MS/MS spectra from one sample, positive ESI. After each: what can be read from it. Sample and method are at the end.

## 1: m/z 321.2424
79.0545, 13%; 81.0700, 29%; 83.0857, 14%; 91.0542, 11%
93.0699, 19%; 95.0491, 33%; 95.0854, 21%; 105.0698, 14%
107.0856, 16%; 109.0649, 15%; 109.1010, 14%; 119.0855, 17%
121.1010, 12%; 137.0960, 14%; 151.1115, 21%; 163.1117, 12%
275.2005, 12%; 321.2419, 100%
Ion formula C20H33O3+; adduct and structure open. (p = 1.00). tR 6.2 min.
Peak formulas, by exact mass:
  321.2419 precursor
  275.2005 C18H27O2+ (loss of C2H6O)
  163.1117 C11H15O+ (loss of C9H18O2)
  151.1115 C10H15O+ (loss of C10H18O2)
  137.0960 C9H13O+ (loss of C11H20O2)
  121.1010 C9H13+
  119.0855 C9H11+
  109.1010 C8H13+
  109.0649 C7H9O+
  107.0856 C8H11+
  105.0698 C8H9+
  95.0854 C7H11+
  95.0491 C6H7O+
  93.0699 C7H9+
  91.0542 C7H7+
  83.0857 C6H11+
  81.0700 C6H9+
  79.0545 C6H7+

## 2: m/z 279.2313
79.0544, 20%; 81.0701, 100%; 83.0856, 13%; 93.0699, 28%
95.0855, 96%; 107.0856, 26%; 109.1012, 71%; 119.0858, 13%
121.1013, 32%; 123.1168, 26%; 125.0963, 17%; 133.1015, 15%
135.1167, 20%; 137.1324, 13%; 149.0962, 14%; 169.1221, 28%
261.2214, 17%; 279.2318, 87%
Ion formula C18H31O2+; adduct and structure open. Class: Fatty Acyls. (p = 1.00). tR 6.3 min.
Peak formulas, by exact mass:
  279.2318 precursor
  261.2214 C18H29O+ (loss of H2O)
  169.1221 C10H17O2+ (loss of C8H14)
  149.0962 C10H13O+ (loss of C8H18O)
  137.1324 C10H17+ (loss of C8H14O2)
  135.1167 C10H15+ (loss of C8H16O2)
  133.1015 C10H13+ (loss of C8H18O2)
  125.0963 C8H13O+ (loss of C10H18O)
  123.1168 C9H15+ (loss of C9H16O2)
  121.1013 C9H13+ (loss of C9H18O2)
  119.0858 C9H11+ (loss of C9H20O2)
  109.1012 C8H13+ (loss of C10H18O2)
  107.0856 C8H11+ (loss of C10H20O2)
  95.0855 C7H11+ (loss of C11H20O2)
  93.0699 C7H9+ (loss of C11H22O2)
  83.0856 C6H11+ (loss of C12H20O2)
  81.0701 C6H9+ (loss of C12H22O2)
  79.0544 C6H7+

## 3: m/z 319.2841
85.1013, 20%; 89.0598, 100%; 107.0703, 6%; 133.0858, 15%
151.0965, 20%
Level 3: C18H38O4 | [M+H]+ | Triethylene Glycol Monododecyl Ether or isomer | CCCCCCCCCCCCOCCOCCOCCO Branching and double-bond position are not determined by this spectrum. tR 6.6 min.
Peak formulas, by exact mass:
  151.0965 C6H15O4+ (loss of C12H24)
  107.0703 C4H11O3+
  85.1013 C6H13+

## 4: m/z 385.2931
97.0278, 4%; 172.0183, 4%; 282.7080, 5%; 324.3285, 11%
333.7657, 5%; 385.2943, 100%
Unassigned. tR 6.7 min.

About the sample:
Organism listed for the study: Homo sapiens
MS platform: Q Exactive
Preparation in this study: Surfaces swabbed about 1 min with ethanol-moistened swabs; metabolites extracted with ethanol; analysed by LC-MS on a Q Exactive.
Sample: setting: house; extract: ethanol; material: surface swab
Title: Homechem LCMS data
